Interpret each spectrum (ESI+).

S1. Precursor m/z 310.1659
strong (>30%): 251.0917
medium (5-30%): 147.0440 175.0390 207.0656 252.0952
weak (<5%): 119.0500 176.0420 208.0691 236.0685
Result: C16H24NO5, seen as [M]+. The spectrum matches Sinapine, COc1cc(C=CC(=O)OCC[N+](C)(C)C)cc(OC)c1O (MSI level 2). RT = 180 s.
Annotated peaks: 119.0500: C8H7O+; 147.0440: C9H7O2+ coumaroyl acylium; 207.0656: C11H11O4+; 251.0917: C13H15O5+

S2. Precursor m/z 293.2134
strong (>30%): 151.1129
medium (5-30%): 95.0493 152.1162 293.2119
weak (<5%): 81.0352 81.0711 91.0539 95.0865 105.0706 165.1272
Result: Composition C18H29O3+; not identified further. RT = 407 s.
Annotated peaks: 95.0493: C6H7O+; 95.0865: C7H11+; 151.1129: C10H15O+; 293.2119: C18H29O3+ (precursor)
Candidates for C18H28O3 [M+H]+, with the chance of each: 12% CCCCCc1ccc(C=CCCCCCCC(=O)O)o1 (in silico); 88% other

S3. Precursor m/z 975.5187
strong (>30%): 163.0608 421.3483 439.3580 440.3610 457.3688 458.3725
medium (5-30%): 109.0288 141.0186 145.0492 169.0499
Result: C48H79O20+; most likely C48H78O20 as [M+H]+. No structure assigned. RT = 322 s.
Annotated peaks: 109.0288: C6H5O2+; 141.0186: C6H5O4+; 145.0492: C6H9O4+; 163.0608: C6H11O5+; 169.0499: C8H9O4+; 421.3483: C30H45O+; 439.3580: C30H47O2+; 457.3688: C30H49O3+

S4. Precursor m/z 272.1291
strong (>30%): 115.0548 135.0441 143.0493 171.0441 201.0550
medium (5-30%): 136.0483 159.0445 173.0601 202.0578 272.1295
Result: C16H17NO3, seen as [M+H]+. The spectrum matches Piperyline, O=C(C=CC=Cc1ccc2c(c1)OCO2)N1CCCC1 (MSI level 2). RT = 337 s.
Annotated peaks: 115.0548: C9H7+; 135.0441: C8H7O2+; 143.0493: C10H7O+; 159.0445: C10H7O2+; 171.0441: C11H7O2+; 173.0601: C11H9O2+; 201.0550: C12H9O3+; 272.1295: C16H18NO3+ (precursor)

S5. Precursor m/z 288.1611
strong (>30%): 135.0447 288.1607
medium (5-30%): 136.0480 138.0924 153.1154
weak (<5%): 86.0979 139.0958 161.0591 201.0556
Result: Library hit: Piperanine; C17H21NO3; [M+H]+; O=C(C=CCCc1ccc2c(c1)OCO2)N1CCCCC1. Class: Benzodioxoles. RT = 356 s.
Annotated peaks: 135.0447: C8H7O2+ methylenedioxybenzyl or methoxybenzoyl; 138.0924: C8H12NO+; 161.0591: C10H9O2+; 288.1607: C17H22NO3+ (precursor)

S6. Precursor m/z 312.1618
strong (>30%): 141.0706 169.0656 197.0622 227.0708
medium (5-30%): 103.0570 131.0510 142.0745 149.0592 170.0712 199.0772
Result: Composition C19H22NO3+; not identified further. Likely class: Benzodioxoles. RT = 394 s.
Annotated peaks: 141.0706: C11H9+; 149.0592: C9H9O2+; 169.0656: C12H9O+; 199.0772: C13H11O2+; 227.0708: C14H11O3+

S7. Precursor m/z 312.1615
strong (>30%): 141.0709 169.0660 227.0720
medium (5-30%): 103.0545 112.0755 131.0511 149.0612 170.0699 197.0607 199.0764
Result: Composition C19H22NO3+; not identified further. Likely class: Benzodioxoles. RT = 392 s.
Annotated peaks: 103.0545: C8H7+; 112.0755: C6H10NO+; 141.0709: C11H9+; 149.0612: C9H9O2+; 169.0660: C12H9O+; 197.0607: C13H9O2+; 199.0764: C13H11O2+; 227.0720: C14H11O3+

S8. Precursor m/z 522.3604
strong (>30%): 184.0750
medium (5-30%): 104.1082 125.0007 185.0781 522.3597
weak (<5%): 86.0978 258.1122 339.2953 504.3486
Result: Composition C26H53NO7P+; not identified further. Likely class: Glycerophospholipids. RT = 433 s.
Annotated peaks: 86.0978: C5H12N+; 104.1082: C5H14NO+; 125.0007: C2H6O4P+; 522.3597: C26H53NO7P+ (precursor)

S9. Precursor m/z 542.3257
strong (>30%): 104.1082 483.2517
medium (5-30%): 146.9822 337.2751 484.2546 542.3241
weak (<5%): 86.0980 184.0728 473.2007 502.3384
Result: C26H50NNaO7P+; most likely C26H50NO7P as [M+Na]+. No structure assigned. RT = 411 s.
Annotated peaks: 104.1082: C5H14NO+; 146.9822: C2H5NaO4P+; 337.2751: C21H37O3+; 483.2517: C23H41NaO7P+; 542.3241: C26H50NNaO7P+ (precursor)

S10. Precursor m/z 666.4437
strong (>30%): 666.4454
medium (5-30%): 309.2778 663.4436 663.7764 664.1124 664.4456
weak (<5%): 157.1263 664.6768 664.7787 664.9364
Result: Not annotated. RT = 627 s

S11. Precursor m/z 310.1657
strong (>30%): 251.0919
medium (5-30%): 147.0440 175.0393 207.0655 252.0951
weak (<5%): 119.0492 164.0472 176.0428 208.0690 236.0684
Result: Putatively Sinapine (C16H24NO5, [M]+): COc1cc(C=CC(=O)OCC[N+](C)(C)C)cc(OC)c1O. RT = 182 s.
Annotated peaks: 119.0492: C8H7O+; 147.0440: C9H7O2+ coumaroyl acylium; 207.0655: C11H11O4+; 251.0919: C13H15O5+

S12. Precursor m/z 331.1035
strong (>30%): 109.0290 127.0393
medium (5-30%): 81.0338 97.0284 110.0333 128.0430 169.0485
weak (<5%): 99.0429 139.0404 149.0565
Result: Composition C14H19O9+; not identified further. Likely class: Carboxylic acids and derivatives. RT = 323 s.
Annotated peaks: 81.0338: C5H5O+; 97.0284: C5H5O2+; 109.0290: C6H5O2+; 127.0393: C6H7O3+; 139.0404: C7H7O3+
Candidates for C14H20O10 [M+H-H2O]+, with the chance of each: 18% CC(=O)OCC1OC(O)C(OC(C)=O)C(OC(C)=O)C1OC(C)=O; 82% other

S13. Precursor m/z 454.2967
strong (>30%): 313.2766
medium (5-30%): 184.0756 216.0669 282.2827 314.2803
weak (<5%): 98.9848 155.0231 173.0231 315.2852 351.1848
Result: Composition C21H45NO7P+; not identified further. Likely class: Glycerophospholipids. RT = 420 s.
Annotated peaks: 184.0756: C12H10NO+; 313.2766: C19H37O3+

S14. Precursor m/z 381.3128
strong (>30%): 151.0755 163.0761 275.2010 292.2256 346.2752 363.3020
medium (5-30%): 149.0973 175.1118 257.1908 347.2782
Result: Ion formula probably C22H41N2O3+. RT = 340 s.
Annotated peaks: 149.0973: C10H13O+; 151.0755: C9H11O2+; 163.0761: C10H11O2+; 175.1118: C12H15O+; 292.2256: C18H30NO2+; 346.2752: C22H36NO2+; 363.3020: C22H39N2O2+

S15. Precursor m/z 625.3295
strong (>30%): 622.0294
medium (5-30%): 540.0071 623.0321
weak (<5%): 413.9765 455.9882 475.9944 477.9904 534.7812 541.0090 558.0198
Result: No annotation. RT = 256 s

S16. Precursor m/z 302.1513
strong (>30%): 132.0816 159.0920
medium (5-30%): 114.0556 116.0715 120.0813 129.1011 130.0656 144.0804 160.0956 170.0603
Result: Level 3: C16H19N3O3 | [M+H]+ | trp-pro or isomer | NC(Cc1c[nH]c2ccccc12)C(=O)N1CCCC1C(=O)O. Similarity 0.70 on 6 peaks. RT = 197 s.
Annotated peaks: 132.0816: C9H10N+; 144.0804: C10H10N+; 159.0920: C10H11N2+; 170.0603: C11H8NO+

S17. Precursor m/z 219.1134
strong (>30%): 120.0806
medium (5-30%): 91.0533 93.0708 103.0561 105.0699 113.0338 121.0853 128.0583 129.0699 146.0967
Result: C12H15N2O2+; most likely C12H14N2O2 as [M+H]+. No structure assigned. Likely class: Carboxylic acids and derivatives. RT = 172 s.
Annotated peaks: 91.0533: C7H7+; 93.0708: C7H9+; 105.0699: C8H9+; 113.0338: C4H5N2O2+; 120.0806: C8H10N+; 129.0699: C10H9+; 146.0967: C10H12N+
Candidates for C12H14N2O2 [M+H]+, with the chance of each: 45% Cyclo(L-Phe-Ala), CC1NC(=O)C(Cc2ccccc2)NC1=O; 55% other

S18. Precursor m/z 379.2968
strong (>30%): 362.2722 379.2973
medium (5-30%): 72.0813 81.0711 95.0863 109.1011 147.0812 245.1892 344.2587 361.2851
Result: Composition C22H39N2O3+; not identified further. RT = 317 s.
Annotated peaks: 72.0813: C4H10N+; 81.0711: C6H9+; 95.0863: C7H11+; 109.1011: C8H13+; 147.0812: C10H11O+; 245.1892: C17H25O+; 344.2587: C22H34NO2+; 361.2851: C22H37N2O2+; 362.2722: C22H36NO3+; 379.2973: C22H39N2O3+ (precursor)

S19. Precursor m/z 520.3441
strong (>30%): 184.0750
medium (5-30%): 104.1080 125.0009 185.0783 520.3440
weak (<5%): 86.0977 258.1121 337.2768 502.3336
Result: Lipid: LPC 18:2 (C26H50NO7P, [M+H]+). RT = 408 s.
Annotated peaks: 104.1080: C5H14NO+; 125.0009: C2H6O4P+; 502.3336: C26H49NO6P+; 520.3440: C26H51NO7P+ (precursor)

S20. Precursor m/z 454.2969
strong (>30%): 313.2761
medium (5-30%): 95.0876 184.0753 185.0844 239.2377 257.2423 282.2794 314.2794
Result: Composition C21H45NO7P+; not identified further. Likely class: Glycerophospholipids. RT = 413 s.
Annotated peaks: 184.0753: C12H10NO+; 239.2377: C16H31O+; 282.2794: C18H36NO+; 313.2761: C19H37O3+

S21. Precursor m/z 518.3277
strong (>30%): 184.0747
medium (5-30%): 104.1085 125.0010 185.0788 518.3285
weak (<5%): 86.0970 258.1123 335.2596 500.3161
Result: [M+H]+ of LPC 18:3, C26H48NO7P (rule-based lipid annotation). The chain is known only by its carbons and double bonds. RT = 392 s.
Annotated peaks: 104.1085: C5H14NO+; 125.0010: C2H6O4P+; 500.3161: C26H47NO6P+; 518.3285: C26H49NO7P+ (precursor)

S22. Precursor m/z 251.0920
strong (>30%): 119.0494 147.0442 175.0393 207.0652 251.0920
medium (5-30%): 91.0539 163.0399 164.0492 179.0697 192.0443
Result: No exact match. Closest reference: Sinapic acid, COc1cc(C=CC(=O)O)cc(OC)c1O ([M+H]+ 225.0757), shifted by +26.0157 (+C2H2). Formula C13H14O5, [M+H]+. The link is tentative. RT = 184 s.
Annotated peaks: 119.0494: C8H7O+; 147.0442: C9H7O2+; 175.0393: C10H7O3+; 179.0697: C10H11O3+; 207.0652: C11H11O4+; 251.0920: C13H15O5+ (precursor)

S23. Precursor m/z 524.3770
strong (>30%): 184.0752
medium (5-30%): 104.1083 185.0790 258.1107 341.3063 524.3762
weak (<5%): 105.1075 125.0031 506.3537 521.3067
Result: Composition C26H55NO7P+; not identified further. Likely class: Glycerophospholipids. RT = 461 s.
Annotated peaks: 104.1083: C5H14NO+; 258.1107: C8H21NO6P+; 341.3063: C21H41O3+; 524.3762: C26H55NO7P+ (precursor)

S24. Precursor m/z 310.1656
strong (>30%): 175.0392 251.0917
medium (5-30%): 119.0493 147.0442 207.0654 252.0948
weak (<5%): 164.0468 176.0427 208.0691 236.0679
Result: Sinapine, C16H24NO5, [M]+, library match (level 2). SMILES COc1cc(C=CC(=O)OCC[N+](C)(C)C)cc(OC)c1O. RT = 188 s.
Annotated peaks: 119.0493: C8H7O+; 147.0442: C9H7O2+ coumaroyl acylium; 207.0654: C11H11O4+; 251.0917: C13H15O5+

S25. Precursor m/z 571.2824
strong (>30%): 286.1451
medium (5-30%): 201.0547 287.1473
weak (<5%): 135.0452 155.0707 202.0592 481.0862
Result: Composition C34H39N2O6+; not identified further. Likely class: Benzodioxoles. RT = 367 s.
Annotated peaks: 155.0707: C8H11O3+; 201.0547: C12H9O3+; 286.1451: C17H20NO3+

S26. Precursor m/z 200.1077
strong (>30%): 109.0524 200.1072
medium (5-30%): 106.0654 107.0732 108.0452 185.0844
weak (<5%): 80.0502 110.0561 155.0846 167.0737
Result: C13H14NO+; most likely C13H13NO as [M+H]+. No structure assigned. Likely class: Benzene and substituted derivatives. RT = 335 s.
Annotated peaks: 106.0654: C7H8N+; 107.0732: C7H9N+•; 108.0452: C6H6NO+; 109.0524: C6H7NO+•; 200.1072: C13H14NO+ (precursor)

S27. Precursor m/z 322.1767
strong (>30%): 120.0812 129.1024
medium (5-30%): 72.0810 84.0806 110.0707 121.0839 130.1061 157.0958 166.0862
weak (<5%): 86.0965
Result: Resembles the [M+H]+ spectrum of Valylphenylalanine (CC(C)C(N)C(=O)NC(Cc1ccccc1)C(=O)O, m/z 265.1547); the precursor differs by +C2H3NO. So [M+H]+ of C16H23N3O4. The formula is firmer than the structure. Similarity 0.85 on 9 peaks. RT = 196 s.
Annotated peaks: 72.0810: C4H10N+; 120.0812: C8H10N+; 129.1024: C6H13N2O+; 166.0862: C9H12NO2+

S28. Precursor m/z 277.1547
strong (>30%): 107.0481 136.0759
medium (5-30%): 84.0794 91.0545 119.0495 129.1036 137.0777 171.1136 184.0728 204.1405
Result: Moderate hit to Cyclo(Tyr-Leu), CC(C)CC1NC(=O)C(Cc2ccc(O)cc2)NC1=O; C15H20N2O3 as [M+H]+. The formula is firmer than the structure. Class: Organic acids and derivatives > Carboxylic acids and derivatives. RT = 188 s.
Annotated peaks: 91.0545: C7H7+; 107.0481: C7H7O+; 119.0495: C8H7O+; 136.0759: C8H10NO+; 171.1136: C8H15N2O2+

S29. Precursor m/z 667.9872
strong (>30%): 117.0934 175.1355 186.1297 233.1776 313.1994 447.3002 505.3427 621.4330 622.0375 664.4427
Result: No confident match or formula. RT = 558 s

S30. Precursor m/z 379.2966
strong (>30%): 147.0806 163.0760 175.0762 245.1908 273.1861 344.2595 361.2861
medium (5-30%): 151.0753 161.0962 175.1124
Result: Ion formula probably C22H39N2O3+. RT = 322 s.
Annotated peaks: 147.0806: C10H11O+; 151.0753: C9H11O2+; 161.0962: C11H13O+; 163.0760: C10H11O2+; 175.0762: C11H11O2+; 175.1124: C12H15O+; 245.1908: C17H25O+; 344.2595: C22H34NO2+; 361.2861: C22H37N2O2+

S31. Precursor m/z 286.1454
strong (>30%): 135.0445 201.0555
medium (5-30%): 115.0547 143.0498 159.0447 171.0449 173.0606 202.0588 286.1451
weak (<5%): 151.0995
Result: Piperine, C17H19NO3, [M+H]+, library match (level 2). SMILES O=C(C=CC=Cc1ccc2c(c1)OCO2)N1CCCCC1. Class: Alkaloids and derivatives. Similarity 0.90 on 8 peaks. RT = 361 s.
Annotated peaks: 115.0547: C9H7+; 135.0445: C8H7O2+; 143.0498: C10H7O+; 159.0447: C10H7O2+; 171.0449: C11H7O2+; 173.0606: C11H9O2+; 201.0555: C12H9O3+; 286.1451: C17H20NO3+ (precursor)

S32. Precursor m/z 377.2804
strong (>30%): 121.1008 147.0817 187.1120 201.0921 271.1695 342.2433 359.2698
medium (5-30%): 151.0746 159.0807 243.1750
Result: C22H37N2O3+; most likely C22H36N2O3 as [M+H]+. No structure assigned. RT = 304 s.
Annotated peaks: 121.1008: C9H13+; 147.0817: C10H11O+; 151.0746: C9H11O2+; 159.0807: C11H11O+; 187.1120: C13H15O+; 201.0921: C13H13O2+; 243.1750: C17H23O+; 342.2433: C22H32NO2+; 359.2698: C22H35N2O2+

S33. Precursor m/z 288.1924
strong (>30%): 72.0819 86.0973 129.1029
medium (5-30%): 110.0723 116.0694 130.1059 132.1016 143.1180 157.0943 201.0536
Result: C13H26N3O4+; most likely C13H25N3O4 as [M+H]+. No structure assigned. Likely class: Carboxylic acids and derivatives. RT = 159 s.
Annotated peaks: 72.0819: C4H10N+; 86.0973: C5H12N+; 110.0723: C5H8N3+; 129.1029: C6H13N2O+; 132.1016: C6H14NO2+; 143.1180: C7H15N2O+
Candidates for C13H25N3O4 [M+H]+, with the chance of each: 27% Gly-Val-Leu, CC(C)CC(NC(=O)C(NC(=O)CN)C(C)C)C(=O)O; 7% Gly-Val-Ile, CCC(C)C(NC(=O)C(NC(=O)CN)C(C)C)C(=O)O; 66% other

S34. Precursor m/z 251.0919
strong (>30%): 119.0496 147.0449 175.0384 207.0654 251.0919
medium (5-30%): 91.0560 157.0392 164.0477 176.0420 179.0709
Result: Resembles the [M+H-H2O]+ spectrum of Sinapic acid (COc1cc(C=CC(=O)O)cc(OC)c1O, m/z 207.0652); the precursor differs by +C2H4O. Ion formula C13H15O5+. Treat the relationship as a lead only. RT = 182 s.
Annotated peaks: 119.0496: C8H7O+; 147.0449: C9H7O2+; 164.0477: C9H8O3+•; 175.0384: C10H7O3+; 179.0709: C10H11O3+; 207.0654: C11H11O4+; 251.0919: C13H15O5+ (precursor)

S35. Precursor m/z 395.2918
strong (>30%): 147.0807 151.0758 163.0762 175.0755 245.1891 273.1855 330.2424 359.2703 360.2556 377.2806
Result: C22H39N2O4+; most likely C22H38N2O4 as [M+H]+. No structure assigned. RT = 317 s.
Annotated peaks: 147.0807: C10H11O+; 151.0758: C9H11O2+; 163.0762: C10H11O2+; 175.0755: C11H11O2+; 245.1891: C17H25O+; 330.2424: C21H32NO2+; 359.2703: C22H35N2O2+; 360.2556: C22H34NO3+; 377.2806: C22H37N2O3+

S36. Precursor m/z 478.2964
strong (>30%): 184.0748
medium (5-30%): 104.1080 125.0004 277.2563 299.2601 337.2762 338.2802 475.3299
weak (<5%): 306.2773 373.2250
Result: Composition C23H45NO7P+; not identified further. Likely class: Glycerophospholipids. RT = 403 s.
Annotated peaks: 104.1080: C5H14NO+; 125.0004: C2H6O4P+; 299.2601: C18H35O3+; 337.2762: C21H37O3+; 338.2802: C17H41NO3P+

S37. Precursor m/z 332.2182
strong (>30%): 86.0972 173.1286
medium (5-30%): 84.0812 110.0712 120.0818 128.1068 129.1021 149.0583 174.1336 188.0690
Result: C15H30N3O5+; most likely C15H29N3O5 as [M+H]+. No structure assigned. Likely class: Carboxylic acids and derivatives. RT = 207 s.
Annotated peaks: 84.0812: C5H10N+; 86.0972: C5H12N+; 110.0712: C5H8N3+; 120.0818: C8H10N+; 128.1068: C7H14NO+; 129.1021: C6H13N2O+; 149.0583: C7H7N3O+•; 173.1286: C8H17N2O2+
Candidates for C15H29N3O5 [M+H]+, with the chance of each: 8% Ser-Leu-Leu, CC(C)CC(NC(=O)C(CC(C)C)NC(=O)C(N)CO)C(=O)O; 5% Ser-Leu-Ile, CCC(C)C(NC(=O)C(CC(C)C)NC(=O)C(N)CO)C(=O)O; 5% Ser-Ile-Ile, CCC(C)C(NC(=O)C(NC(=O)C(N)CO)C(C)CC)C(=O)O; 4% Ser-Ile-Leu, CCC(C)C(NC(=O)C(N)CO)C(=O)NC(CC(C)C)C(=O)O; 78% other

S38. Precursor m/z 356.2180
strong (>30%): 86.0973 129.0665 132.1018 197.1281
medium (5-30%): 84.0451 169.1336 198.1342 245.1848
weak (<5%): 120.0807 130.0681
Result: Composition C17H30N3O5+; not identified further. RT = 243 s.
Annotated peaks: 84.0451: C4H6NO+; 86.0973: C5H12N+; 129.0665: C5H9N2O2+; 132.1018: C6H14NO2+; 169.1336: C9H17N2O+; 197.1281: C10H17N2O2+; 245.1848: C12H25N2O3+

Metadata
Source given for the study: food metagenome
Mass spectrometer: maXis
Material: food
Extract: ethanol-water
Method: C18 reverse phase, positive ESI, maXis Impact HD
Dataset: GFOP - Food - Plate1-26;28
Keywords: Food, Global FoodOmics, GFOP, Beverage
Repository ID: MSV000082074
